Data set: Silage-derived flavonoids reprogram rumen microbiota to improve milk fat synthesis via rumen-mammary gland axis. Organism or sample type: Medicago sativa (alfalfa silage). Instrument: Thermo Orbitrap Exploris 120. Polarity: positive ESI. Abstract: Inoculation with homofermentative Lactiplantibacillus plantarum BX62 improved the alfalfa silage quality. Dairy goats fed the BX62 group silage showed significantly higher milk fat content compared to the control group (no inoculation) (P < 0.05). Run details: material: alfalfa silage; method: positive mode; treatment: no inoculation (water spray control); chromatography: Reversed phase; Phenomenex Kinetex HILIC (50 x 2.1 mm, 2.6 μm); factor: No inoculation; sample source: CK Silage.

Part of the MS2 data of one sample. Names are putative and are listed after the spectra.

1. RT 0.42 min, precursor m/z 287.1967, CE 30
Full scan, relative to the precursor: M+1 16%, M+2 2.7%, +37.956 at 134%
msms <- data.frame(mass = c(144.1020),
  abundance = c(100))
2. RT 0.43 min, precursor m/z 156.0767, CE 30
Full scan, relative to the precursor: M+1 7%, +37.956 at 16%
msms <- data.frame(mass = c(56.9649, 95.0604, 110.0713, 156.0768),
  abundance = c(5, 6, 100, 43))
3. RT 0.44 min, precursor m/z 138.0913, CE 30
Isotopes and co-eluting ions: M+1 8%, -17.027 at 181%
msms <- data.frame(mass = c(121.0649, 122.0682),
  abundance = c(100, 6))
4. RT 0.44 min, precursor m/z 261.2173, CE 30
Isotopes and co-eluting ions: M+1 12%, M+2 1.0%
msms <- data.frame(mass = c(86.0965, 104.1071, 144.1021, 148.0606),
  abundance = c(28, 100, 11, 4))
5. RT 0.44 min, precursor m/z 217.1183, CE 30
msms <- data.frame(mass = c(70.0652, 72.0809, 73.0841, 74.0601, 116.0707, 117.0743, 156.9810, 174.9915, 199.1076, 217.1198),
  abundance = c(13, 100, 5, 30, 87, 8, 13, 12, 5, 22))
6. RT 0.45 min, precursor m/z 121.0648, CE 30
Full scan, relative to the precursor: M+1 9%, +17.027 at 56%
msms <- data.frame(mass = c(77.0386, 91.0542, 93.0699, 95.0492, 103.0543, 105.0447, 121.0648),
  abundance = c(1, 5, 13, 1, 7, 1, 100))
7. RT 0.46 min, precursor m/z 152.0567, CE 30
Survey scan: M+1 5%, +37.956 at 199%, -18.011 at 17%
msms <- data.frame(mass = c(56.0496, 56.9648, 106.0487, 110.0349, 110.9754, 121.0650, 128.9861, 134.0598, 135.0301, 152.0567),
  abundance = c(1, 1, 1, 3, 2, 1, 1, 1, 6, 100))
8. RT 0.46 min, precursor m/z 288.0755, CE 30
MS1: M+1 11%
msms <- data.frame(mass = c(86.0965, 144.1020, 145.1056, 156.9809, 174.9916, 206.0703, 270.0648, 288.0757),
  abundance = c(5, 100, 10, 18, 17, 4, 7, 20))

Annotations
1 (287.1967): The ion is C14H27N2O4+.
Peak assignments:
  144.1020 C7H14NO2+
2 (156.0767): The ion is C6H10N3O2+. Possibly formed in the source.
Peak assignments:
  95.0604 C5H7N2+ (loss of CH3NO2)
  110.0713 C5H8N3+ (loss of CH2O2)
  156.0768 C6H10N3O2+ (precursor)
3 (138.0913): The ion is C8H12NO+.
Peak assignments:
  121.0649 C8H9O+ (loss of NH3)
4 (261.2173): Best formula C13H28N2O3 as [M+H]+; not identified further.
Peak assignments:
  86.0965 C5H12N+
  104.1071 C5H14NO+
  144.1021 C7H14NO2+
5 (217.1183): Likely formula C9H16N2O4 ([M+H]+, ion C9H17N2O4+). Likely class: Carboxylic acids and derivatives.
Possible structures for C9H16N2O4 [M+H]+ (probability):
  30% H-thr-pro-oh, CC(O)C(N)C(=O)N1CCCC1C(=O)O
  70% none of these
Peak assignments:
  70.0652 C4H8N+
  72.0809 C4H10N+
  74.0601 C3H8NO+
  116.0707 C5H10NO2+
  199.1076 C9H15N2O3+ (loss of H2O)
  217.1198 C9H17N2O4+ (precursor)
6 (121.0648): The ion is C8H9O+.
Peak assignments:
  77.0386 C6H5+ (loss of C2H4O)
  91.0542 C7H7+ (loss of CH2O)
  93.0699 C7H9+ (loss of CO)
  95.0492 C6H7O+ (loss of C2H2)
  103.0543 C8H7+ (loss of H2O)
  121.0648 C8H9O+ (precursor)
7 (152.0567): The ion is C5H6N5O+.
Peak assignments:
  56.0496 C3H6N+ (loss of C2N4O)
  110.0349 C4H4N3O+ (loss of CH2N2)
  135.0301 C5H3N4O+ (loss of NH3)
  152.0567 C5H6N5O+ (precursor)
8 (288.0755): Formula only (level 4): ion C8H20NO6P2+; adduct uncertain.
Peak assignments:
  86.0965 C5H12N+
  144.1020 C7H14NO2+
  156.9809 C2H7O4P2+
  174.9916 C2H9O5P2+
  206.0703 C4H18NO4P2+ (loss of C4H2O2)
  270.0648 C8H18NO5P2+ (loss of H2O)
  288.0757 C8H20NO6P2+ (precursor)
